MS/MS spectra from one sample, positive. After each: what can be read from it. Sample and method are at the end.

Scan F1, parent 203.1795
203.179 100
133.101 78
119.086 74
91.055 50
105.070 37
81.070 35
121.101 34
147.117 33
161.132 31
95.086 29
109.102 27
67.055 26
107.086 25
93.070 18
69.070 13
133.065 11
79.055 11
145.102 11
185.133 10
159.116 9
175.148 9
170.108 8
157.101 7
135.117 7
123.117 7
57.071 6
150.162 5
The ion is C15H23+. Retention time: 7.8 min.
Peak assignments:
m/z 57.071 C4H9+
m/z 67.055 C5H7+
m/z 69.070 C5H9+
m/z 79.055 C6H7+
m/z 81.070 C6H9+
m/z 91.055 C7H7+
m/z 93.070 C7H9+
m/z 95.086 C7H11+
m/z 105.070 C8H9+ (C7H14 lost)
m/z 107.086 C8H11+ (C7H12 lost)
m/z 109.102 C8H13+ (C7H10 lost)
m/z 119.086 C9H11+ (C6H12 lost)
m/z 121.101 C9H13+ (C6H10 lost)
m/z 123.117 C9H15+ (C6H8 lost)
m/z 133.101 C10H13+ (C5H10 lost)
m/z 135.117 C10H15+ (C5H8 lost)
m/z 145.102 C11H13+ (C4H10 lost)
m/z 147.117 C11H15+ (C4H8 lost)
m/z 161.132 C12H17+ (C3H6 lost)
m/z 175.148 C13H19+ (C2H4 lost)
m/z 203.179 C15H23+ (precursor)

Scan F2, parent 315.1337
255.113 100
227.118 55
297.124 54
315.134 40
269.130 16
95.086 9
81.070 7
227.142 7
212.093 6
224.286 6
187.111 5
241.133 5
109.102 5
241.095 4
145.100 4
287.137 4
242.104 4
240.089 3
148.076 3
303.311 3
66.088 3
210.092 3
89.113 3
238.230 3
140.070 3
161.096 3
C17H19N2O4+; most likely C17H18N2O4 as [M+H]+. No structure assigned. Retention time: 7.8 min.
Peak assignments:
m/z 81.070 C6H9+
m/z 95.086 C7H11+
m/z 109.102 C8H13+
m/z 187.111 C13H15O+
m/z 212.093 C10H14NO4+
m/z 227.118 C14H15N2O+ (C3H4O3 lost)
m/z 255.113 C15H15N2O2+ (C2H4O2 lost)
m/z 269.130 C16H17N2O2+ (CH2O2 lost)
m/z 297.124 C17H17N2O3+ (H2O lost)
m/z 315.134 C17H19N2O4+ (precursor)

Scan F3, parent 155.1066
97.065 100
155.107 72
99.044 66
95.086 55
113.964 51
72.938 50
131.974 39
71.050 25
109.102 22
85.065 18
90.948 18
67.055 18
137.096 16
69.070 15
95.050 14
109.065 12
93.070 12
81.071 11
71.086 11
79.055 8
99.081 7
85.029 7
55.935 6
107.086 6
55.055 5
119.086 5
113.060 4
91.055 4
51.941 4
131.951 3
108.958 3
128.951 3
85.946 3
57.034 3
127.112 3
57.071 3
The ion is C9H15O2+. Retention time: 7.9 min.
Peak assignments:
m/z 55.055 C4H7+
m/z 67.055 C5H7+ (C4H8O2 lost)
m/z 69.070 C5H9+ (C4H6O2 lost)
m/z 71.050 C4H7O+ (C5H8O lost)
m/z 71.086 C5H11+ (C4H4O2 lost)
m/z 79.055 C6H7+ (C3H8O2 lost)
m/z 81.071 C6H9+ (C3H6O2 lost)
m/z 85.029 C4H5O2+ (C5H10 lost)
m/z 85.065 C5H9O+ (C4H6O lost)
m/z 91.055 C7H7+ (C2H8O2 lost)
m/z 93.070 C7H9+ (C2H6O2 lost)
m/z 95.050 C6H7O+ (C3H8O lost)
m/z 95.086 C7H11+ (C2H4O2 lost)
m/z 97.065 C6H9O+ (C3H6O lost)
m/z 99.044 C5H7O2+ (C4H8 lost)
m/z 99.081 C6H11O+ (C3H4O lost)
m/z 107.086 C8H11+ (CH4O2 lost)
m/z 109.065 C7H9O+ (C2H6O lost)
m/z 109.102 C8H13+ (CH2O2 lost)
m/z 113.060 C6H9O2+ (C3H6 lost)
m/z 119.086 C9H11+ (2 H2O lost)
m/z 137.096 C9H13O+ (H2O lost)
m/z 155.107 C9H15O2+ (precursor)

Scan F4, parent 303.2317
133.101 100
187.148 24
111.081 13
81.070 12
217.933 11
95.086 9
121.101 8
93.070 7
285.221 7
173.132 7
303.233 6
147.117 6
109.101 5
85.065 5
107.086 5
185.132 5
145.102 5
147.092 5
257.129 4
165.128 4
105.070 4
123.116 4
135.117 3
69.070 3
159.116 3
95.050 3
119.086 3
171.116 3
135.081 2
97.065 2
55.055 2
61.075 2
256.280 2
The ion is C20H31O2+. Retention time: 7.9 min.
Peak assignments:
m/z 81.070 C6H9+
m/z 85.065 C5H9O+
m/z 93.070 C7H9+
m/z 95.086 C7H11+
m/z 107.086 C8H11+
m/z 109.101 C8H13+
m/z 111.081 C7H11O+
m/z 121.101 C9H13+
m/z 133.101 C10H13+
m/z 145.102 C11H13+
m/z 147.117 C11H15+
m/z 173.132 C13H17+
m/z 185.132 C14H17+
m/z 187.148 C14H19+
m/z 285.221 C20H29O+ (H2O lost)
m/z 303.233 C20H31O2+ (precursor)

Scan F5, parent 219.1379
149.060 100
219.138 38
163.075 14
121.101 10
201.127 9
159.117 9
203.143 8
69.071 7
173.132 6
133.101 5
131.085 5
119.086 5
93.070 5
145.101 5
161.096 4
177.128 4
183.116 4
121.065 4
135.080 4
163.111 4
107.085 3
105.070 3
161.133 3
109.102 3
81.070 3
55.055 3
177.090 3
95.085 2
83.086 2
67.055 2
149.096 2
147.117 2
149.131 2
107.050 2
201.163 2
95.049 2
The ion is C14H19O2+. Retention time: 7.9 min.
Peak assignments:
m/z 69.071 C5H9+
m/z 93.070 C7H9+
m/z 119.086 C9H11+
m/z 121.065 C8H9O+ (C6H10O lost)
m/z 121.101 C9H13+ (C5H6O2 lost)
m/z 131.085 C10H11+ (C4H8O2 lost)
m/z 133.101 C10H13+ (C4H6O2 lost)
m/z 145.101 C11H13+ (C3H6O2 lost)
m/z 149.060 C9H9O2+ (C5H10 lost)
m/z 159.117 C12H15+ (C2H4O2 lost)
m/z 161.096 C11H13O+ (C3H6O lost)
m/z 163.075 C10H11O2+ (C4H8 lost)
m/z 173.132 C13H17+ (CH2O2 lost)
m/z 177.128 C12H17O+ (C2H2O lost)
m/z 201.127 C14H17O+ (H2O lost)
m/z 219.138 C14H19O2+ (precursor)

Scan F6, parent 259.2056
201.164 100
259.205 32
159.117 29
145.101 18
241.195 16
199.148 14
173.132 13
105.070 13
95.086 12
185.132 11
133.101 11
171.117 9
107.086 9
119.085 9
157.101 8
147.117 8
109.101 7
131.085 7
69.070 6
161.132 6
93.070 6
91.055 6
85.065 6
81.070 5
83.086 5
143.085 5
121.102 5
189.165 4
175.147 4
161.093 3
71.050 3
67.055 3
The ion is C18H27O+. Retention time: 8.0 min.
Peak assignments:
m/z 69.070 C5H9+
m/z 81.070 C6H9+
m/z 83.086 C6H11+
m/z 85.065 C5H9O+
m/z 91.055 C7H7+
m/z 93.070 C7H9+
m/z 95.086 C7H11+
m/z 105.070 C8H9+
m/z 107.086 C8H11+
m/z 109.101 C8H13+
m/z 119.085 C9H11+
m/z 121.102 C9H13+
m/z 131.085 C10H11+
m/z 133.101 C10H13+
m/z 143.085 C11H11+
m/z 145.101 C11H13+
m/z 147.117 C11H15+
m/z 157.101 C12H13+
m/z 159.117 C12H15+
m/z 161.132 C12H17+ (C6H10O lost)
m/z 171.117 C13H15+ (C5H12O lost)
m/z 173.132 C13H17+ (C5H10O lost)
m/z 185.132 C14H17+ (C4H10O lost)
m/z 189.165 C14H21+ (C4H6O lost)
m/z 199.148 C15H19+ (C3H8O lost)
m/z 201.164 C15H21+ (C3H6O lost)
m/z 241.195 C18H25+ (H2O lost)
m/z 259.205 C18H27O+ (precursor)

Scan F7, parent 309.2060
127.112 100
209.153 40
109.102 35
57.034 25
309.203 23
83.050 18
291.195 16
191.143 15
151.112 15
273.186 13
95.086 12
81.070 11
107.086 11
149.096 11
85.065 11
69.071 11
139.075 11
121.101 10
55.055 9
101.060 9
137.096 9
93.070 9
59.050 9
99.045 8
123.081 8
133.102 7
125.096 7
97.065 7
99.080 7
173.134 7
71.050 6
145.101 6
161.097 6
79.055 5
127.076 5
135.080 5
The ion is C18H29O4+. Retention time: 8.1 min.
Peak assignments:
m/z 55.055 C4H7+
m/z 57.034 C3H5O+
m/z 59.050 C3H7O+
m/z 69.071 C5H9+
m/z 71.050 C4H7O+
m/z 79.055 C6H7+
m/z 81.070 C6H9+
m/z 83.050 C5H7O+
m/z 85.065 C5H9O+
m/z 93.070 C7H9+
m/z 95.086 C7H11+
m/z 97.065 C6H9O+
m/z 99.045 C5H7O2+
m/z 99.080 C6H11O+
m/z 101.060 C5H9O2+
m/z 107.086 C8H11+
m/z 109.102 C8H13+
m/z 121.101 C9H13+
m/z 123.081 C8H11O+
m/z 125.096 C8H13O+
m/z 127.076 C7H11O2+
m/z 127.112 C8H15O+
m/z 133.102 C10H13+
m/z 135.080 C9H11O+
m/z 137.096 C9H13O+
m/z 139.075 C8H11O2+
m/z 145.101 C11H13+
m/z 149.096 C10H13O+
m/z 151.112 C10H15O+
m/z 161.097 C11H13O+
m/z 191.143 C13H19O+
m/z 209.153 C13H21O2+
m/z 273.186 C18H25O2+ (2 H2O lost)
m/z 291.195 C18H27O3+ (H2O lost)
m/z 309.203 C18H29O4+ (precursor)

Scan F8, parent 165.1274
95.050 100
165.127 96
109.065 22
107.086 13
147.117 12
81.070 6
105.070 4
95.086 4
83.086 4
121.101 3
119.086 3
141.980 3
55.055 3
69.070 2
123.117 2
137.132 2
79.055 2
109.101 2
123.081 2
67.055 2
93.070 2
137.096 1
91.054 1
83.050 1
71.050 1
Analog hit: Cashmeran | CC1C(C)(C)C2=C(C(=O)CCC2)C1(C)C | [M+H]+ | delta -42.0470 | -C3H6. So [M+H]+ of C11H16O. Treat the relationship as a lead only. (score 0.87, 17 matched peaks). Retention time: 8.1 min.
Peak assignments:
m/z 67.055 C5H7+ (C6H10O lost)
m/z 69.070 C5H9+ (C6H8O lost)
m/z 79.055 C6H7+ (C5H10O lost)
m/z 81.070 C6H9+ (C5H8O lost)
m/z 83.086 C6H11+ (C5H6O lost)
m/z 91.054 C7H7+ (C4H10O lost)
m/z 93.070 C7H9+ (C4H8O lost)
m/z 95.050 C6H7O+ (C5H10 lost)
m/z 95.086 C7H11+ (C4H6O lost)
m/z 105.070 C8H9+ (C3H8O lost)
m/z 107.086 C8H11+ (C3H6O lost)
m/z 109.065 C7H9O+ (C4H8 lost)
m/z 109.101 C8H13+ (C3H4O lost)
m/z 119.086 C9H11+ (C2H6O lost)
m/z 121.101 C9H13+ (C2H4O lost)
m/z 123.081 C8H11O+ (C3H6 lost)
m/z 123.117 C9H15+ (C2H2O lost)
m/z 137.096 C9H13O+ (C2H4 lost)
m/z 147.117 C11H15+ (H2O lost)
m/z 165.127 C11H17O+ (precursor)

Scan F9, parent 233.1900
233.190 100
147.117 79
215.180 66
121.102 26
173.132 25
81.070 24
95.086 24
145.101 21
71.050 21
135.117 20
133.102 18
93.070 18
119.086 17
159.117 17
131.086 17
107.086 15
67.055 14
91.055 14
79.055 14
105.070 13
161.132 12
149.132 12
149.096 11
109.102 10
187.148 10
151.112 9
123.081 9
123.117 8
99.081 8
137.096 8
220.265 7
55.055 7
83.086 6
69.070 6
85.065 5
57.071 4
The ion is C16H25O+. Retention time: 8.4 min.
Peak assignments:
m/z 55.055 C4H7+
m/z 57.071 C4H9+
m/z 67.055 C5H7+
m/z 69.070 C5H9+
m/z 71.050 C4H7O+
m/z 79.055 C6H7+
m/z 81.070 C6H9+
m/z 83.086 C6H11+
m/z 85.065 C5H9O+
m/z 91.055 C7H7+
m/z 93.070 C7H9+
m/z 95.086 C7H11+
m/z 99.081 C6H11O+
m/z 105.070 C8H9+
m/z 107.086 C8H11+
m/z 109.102 C8H13+
m/z 119.086 C9H11+
m/z 121.102 C9H13+
m/z 123.081 C8H11O+
m/z 123.117 C9H15+
m/z 131.086 C10H11+
m/z 133.102 C10H13+
m/z 135.117 C10H15+ (C6H10O lost)
m/z 137.096 C9H13O+ (C7H12 lost)
m/z 145.101 C11H13+ (C5H12O lost)
m/z 147.117 C11H15+ (C5H10O lost)
m/z 149.096 C10H13O+ (C6H12 lost)
m/z 149.132 C11H17+ (C5H8O lost)
m/z 151.112 C10H15O+ (C6H10 lost)
m/z 159.117 C12H15+ (C4H10O lost)
m/z 161.132 C12H17+ (C4H8O lost)
m/z 173.132 C13H17+ (C3H8O lost)
m/z 187.148 C14H19+ (C2H6O lost)
m/z 215.180 C16H23+ (H2O lost)
m/z 233.190 C16H25O+ (precursor)

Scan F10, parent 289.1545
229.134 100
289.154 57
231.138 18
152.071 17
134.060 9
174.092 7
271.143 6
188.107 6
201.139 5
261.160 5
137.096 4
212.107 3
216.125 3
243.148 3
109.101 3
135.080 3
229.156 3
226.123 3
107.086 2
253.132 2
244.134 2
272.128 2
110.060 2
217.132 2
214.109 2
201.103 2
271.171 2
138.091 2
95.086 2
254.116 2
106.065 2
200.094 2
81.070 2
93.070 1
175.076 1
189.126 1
The ion is C16H21N2O3+. Retention time: 8.4 min.
Peak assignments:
m/z 134.060 C8H8NO+
m/z 137.096 C9H13O+
m/z 152.071 C8H10NO2+
m/z 174.092 C11H12NO+
m/z 188.107 C12H14NO+
m/z 201.139 C13H17N2+ (C3H4O3 lost)
m/z 229.134 C14H17N2O+ (C2H4O2 lost)
m/z 261.160 C15H21N2O2+ (CO lost)
m/z 289.154 C16H21N2O3+ (precursor)

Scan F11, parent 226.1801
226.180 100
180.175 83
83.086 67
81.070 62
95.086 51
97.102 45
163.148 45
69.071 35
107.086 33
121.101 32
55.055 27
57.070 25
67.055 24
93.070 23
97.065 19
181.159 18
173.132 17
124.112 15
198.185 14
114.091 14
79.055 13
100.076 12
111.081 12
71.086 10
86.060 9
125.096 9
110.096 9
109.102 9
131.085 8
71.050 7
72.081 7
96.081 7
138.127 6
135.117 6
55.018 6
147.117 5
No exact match. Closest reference: FA 13:1;O2 ([M+H-H2O]+ 227.1642), shifted by -0.9840 (+HN -O). That gives C13H24NO2+. Likely change: O replaced by NH (such as acid to amide). The scaffold is a hypothesis. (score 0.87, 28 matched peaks). Retention time: 8.5 min.
Peak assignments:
m/z 55.018 C3H3O+
m/z 55.055 C4H7+
m/z 57.070 C4H9+
m/z 67.055 C5H7+
m/z 69.071 C5H9+
m/z 71.050 C4H7O+
m/z 71.086 C5H11+
m/z 72.081 C4H10N+
m/z 79.055 C6H7+
m/z 81.070 C6H9+
m/z 83.086 C6H11+
m/z 93.070 C7H9+
m/z 95.086 C7H11+
m/z 96.081 C6H10N+
m/z 97.065 C6H9O+
m/z 97.102 C7H13+
m/z 100.076 C5H10NO+
m/z 107.086 C8H11+
m/z 109.102 C8H13+
m/z 110.096 C7H12N+
m/z 111.081 C7H11O+
m/z 114.091 C6H12NO+
m/z 121.101 C9H13+
m/z 124.112 C8H14N+
m/z 125.096 C8H13O+
m/z 135.117 C10H15+ (C3H9NO2 lost)
m/z 138.127 C9H16N+ (C4H8O2 lost)
m/z 163.148 C12H19+ (CH5NO2 lost)
m/z 180.175 C12H22N+ (CH2O2 lost)
m/z 181.159 C12H21O+ (CH3NO lost)
m/z 226.180 C13H24NO2+ (precursor)

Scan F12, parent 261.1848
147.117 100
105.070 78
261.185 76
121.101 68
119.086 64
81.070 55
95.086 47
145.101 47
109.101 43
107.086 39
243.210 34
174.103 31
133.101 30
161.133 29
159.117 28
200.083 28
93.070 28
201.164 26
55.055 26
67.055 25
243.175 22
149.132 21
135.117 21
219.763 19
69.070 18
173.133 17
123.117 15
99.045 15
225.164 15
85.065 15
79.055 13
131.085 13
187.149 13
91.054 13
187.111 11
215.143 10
The ion is C17H25O2+. Retention time: 8.5 min.
Peak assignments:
m/z 55.055 C4H7+
m/z 67.055 C5H7+
m/z 69.070 C5H9+
m/z 79.055 C6H7+
m/z 81.070 C6H9+
m/z 85.065 C5H9O+
m/z 91.054 C7H7+
m/z 93.070 C7H9+
m/z 95.086 C7H11+
m/z 99.045 C5H7O2+
m/z 105.070 C8H9+
m/z 107.086 C8H11+
m/z 109.101 C8H13+
m/z 119.086 C9H11+
m/z 121.101 C9H13+
m/z 123.117 C9H15+
m/z 131.085 C10H11+
m/z 133.101 C10H13+
m/z 135.117 C10H15+
m/z 145.101 C11H13+
m/z 147.117 C11H15+
m/z 149.132 C11H17+
m/z 159.117 C12H15+
m/z 161.133 C12H17+
m/z 173.133 C13H17+ (C4H8O2 lost)
m/z 187.149 C14H19+ (C3H6O2 lost)
m/z 201.164 C15H21+ (C2H4O2 lost)
m/z 225.164 C17H21+ (2 H2O lost)
m/z 243.175 C17H23O+ (H2O lost)
m/z 261.185 C17H25O2+ (precursor)

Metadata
Organism: Fischerella muscicola PCC 7414
Instrument: Q Exactive HF
Preparation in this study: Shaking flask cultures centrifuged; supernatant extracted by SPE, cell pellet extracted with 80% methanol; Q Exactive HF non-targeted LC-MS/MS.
Setting: shaking flask culture
Extract: solid phase extraction
Material: culture supernatant
Study: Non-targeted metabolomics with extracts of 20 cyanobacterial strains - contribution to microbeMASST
